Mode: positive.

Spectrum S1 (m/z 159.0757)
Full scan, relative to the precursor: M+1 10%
- less abundant, 8–33 %: 61.0192, 72.0439 [C3H6NO+ (C3H5NO2 lost)], 84.0439 [C4H6NO+ (C2H5NO2 lost)], 90.9762, 95.0600 [C5H7N2+ (CH2O2 + H2O lost)], 96.0438 [C5H6NO+ (CH5NO2 lost)], 154.1339
- abundant, > 33 %: 83.0599 [C4H7N2+ (C2H4O3 lost)], 113.0703 [C5H9N2O+ (CH2O2 lost)], 159.0757 [C6H11N2O3+ (precursor)]
Assignment: [M+H]+ of C6H10N2O3. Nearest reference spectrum 5-hydroxyectoine, N1CC(O)C(C(=O)O)N=C1C; the fit is partial, so an isomer is as likely. (Organic acids and derivatives > Carboxylic acids and derivatives). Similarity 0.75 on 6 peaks. Retention time: 10.4 min. CE 35.

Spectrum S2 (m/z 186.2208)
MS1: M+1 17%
- less abundant, 8–33 %: 56.9770, 109.1143
- abundant, > 33 %: 57.0696 [C4H9+ (C8H19N lost)], 84.9593
Assignment: Ion formula C12H28N+; adduct and structure open. Likely class: Organonitrogen compounds. (p = 0.93). Retention time: 10.4 min. CE 35.

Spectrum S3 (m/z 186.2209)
- abundant, > 33 %: 57.0696 [C4H9+ (C8H19N lost)], 88.8743, 140.8297, 186.2203 [C12H28N+ (precursor)]
Assignment: Ion formula C12H28N+; adduct and structure open. Likely class: Organonitrogen compounds. (p = 0.99). Retention time: 10.6 min. CE 35.

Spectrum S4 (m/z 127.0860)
- less abundant, 8–33 %: 56.0676, 100.0262, 107.0073
- abundant, > 33 %: 85.0755 [C4H9N2+ (C2H2O lost)]
Assignment: C6H11N2O+; most likely C6H10N2O as [M+H]+. No structure assigned. (p = 0.91). Retention time: 10.6 min. CE 35.

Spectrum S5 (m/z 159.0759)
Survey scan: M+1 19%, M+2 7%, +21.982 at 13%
- less abundant, 8–33 %: 56.0312, 72.0441 [C3H6NO+ (C3H5NO2 lost)], 79.0936, 120.8537
- abundant, > 33 %: 83.0599 [C4H7N2+ (C2H4O3 lost)], 84.0438 [C4H6NO+ (C2H5NO2 lost)], 90.9760, 113.0704 [C5H9N2O+ (CH2O2 lost)], 159.0755 [C6H11N2O3+ (precursor)]
Assignment: C6H11N2O3+; most likely C6H10N2O3 as [M+H]+. No structure assigned. (p = 0.92). Retention time: 10.8 min. CE 35.
Candidates for C6H10N2O3 [M+H]+, with the chance of each: 5-hydroxyectoine, CC1=NC(C(=O)O)C(O)CN1: 0.42; none of these: 0.58

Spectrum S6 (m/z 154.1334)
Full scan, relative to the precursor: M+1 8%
- less abundant, 8–33 %: 68.0492 [C4H6N+ (C4H10N2 lost)], 106.8820
- abundant, > 33 %: 95.0599 [C5H7N2+ (C3H9N lost)], 154.1333 [C8H16N3+ (precursor)]
Assignment: Ion formula C8H16N3+; adduct and structure open. Possibly formed in the source. (p = 0.99). Retention time: 10.8 min. CE 35.

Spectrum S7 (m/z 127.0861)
- less abundant, 8–33 %: 84.9594
- abundant, > 33 %: 85.0755 [C4H9N2+ (C2H2O lost)]
Assignment: C6H11N2O+; most likely C6H10N2O as [M+H]+. No structure assigned. (p = 0.92). Retention time: 10.8 min. CE 35.

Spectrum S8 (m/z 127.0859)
- less abundant, 8–33 %: 56.9646
- abundant, > 33 %: 85.0755 [C4H9N2+ (C2H2O lost)]
Assignment: C6H11N2O+; most likely C6H10N2O as [M+H]+. No structure assigned. (p = 0.91). Retention time: 11.1 min. CE 35.

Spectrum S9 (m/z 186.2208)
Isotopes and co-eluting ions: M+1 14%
- abundant, > 33 %: 57.0695 [C4H9+ (C8H19N lost)], 71.0851 [C5H11+ (C7H17N lost)], 163.1709, 186.2207 [C12H28N+ (precursor)]
Assignment: Ion formula C12H28N+; adduct and structure open. Likely class: Organonitrogen compounds. (p = 1.00). Retention time: 11.1 min. CE 35.

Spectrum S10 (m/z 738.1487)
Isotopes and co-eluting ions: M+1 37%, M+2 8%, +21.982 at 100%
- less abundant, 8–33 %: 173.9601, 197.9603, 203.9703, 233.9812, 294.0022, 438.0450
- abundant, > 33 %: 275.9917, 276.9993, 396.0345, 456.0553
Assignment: Unknown. Retention time: 11.2 min. CE 35.

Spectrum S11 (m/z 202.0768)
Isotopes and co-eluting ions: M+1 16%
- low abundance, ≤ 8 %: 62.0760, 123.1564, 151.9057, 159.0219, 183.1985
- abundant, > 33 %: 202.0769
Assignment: Unknown. Retention time: 11.5 min. CE 35.

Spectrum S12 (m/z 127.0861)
- less abundant, 8–33 %: 56.9644, 57.9670, 78.8837, 84.9593
- abundant, > 33 %: 85.0755 [C4H9N2+ (C2H2O lost)]
Assignment: C6H11N2O+; most likely C6H10N2O as [M+H]+. No structure assigned. (p = 0.92). Retention time: 11.8 min. CE 35.

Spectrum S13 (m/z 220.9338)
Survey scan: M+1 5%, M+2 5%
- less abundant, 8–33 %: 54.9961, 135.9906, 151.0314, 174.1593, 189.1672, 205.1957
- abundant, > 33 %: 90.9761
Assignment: Unassigned. Retention time: 11.9 min. CE 35.

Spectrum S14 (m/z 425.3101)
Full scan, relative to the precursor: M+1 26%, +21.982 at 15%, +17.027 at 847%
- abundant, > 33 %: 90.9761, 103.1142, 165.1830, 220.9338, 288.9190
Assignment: Not annotated. Retention time: 11.9 min. CE 35.

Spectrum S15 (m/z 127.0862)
- less abundant, 8–33 %: 56.9646, 58.9288, 85.9626
- abundant, > 33 %: 85.0756 [C4H9N2+ (C2H2O lost)]
Assignment: C6H11N2O+; most likely C6H10N2O as [M+H]+. No structure assigned. (p = 0.91). Retention time: 12.0 min. CE 35.

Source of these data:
Organism or sample type: Homo sapiens
Mass spectrometer: Obitrap ID-X Tribrid
Decomposition stage: Skeletonised
Time: 219 days post-mortem
Material: tibial bone
Clinical group: deceased body donor
Method: HILIC, positive ESI, metabolomics
Title: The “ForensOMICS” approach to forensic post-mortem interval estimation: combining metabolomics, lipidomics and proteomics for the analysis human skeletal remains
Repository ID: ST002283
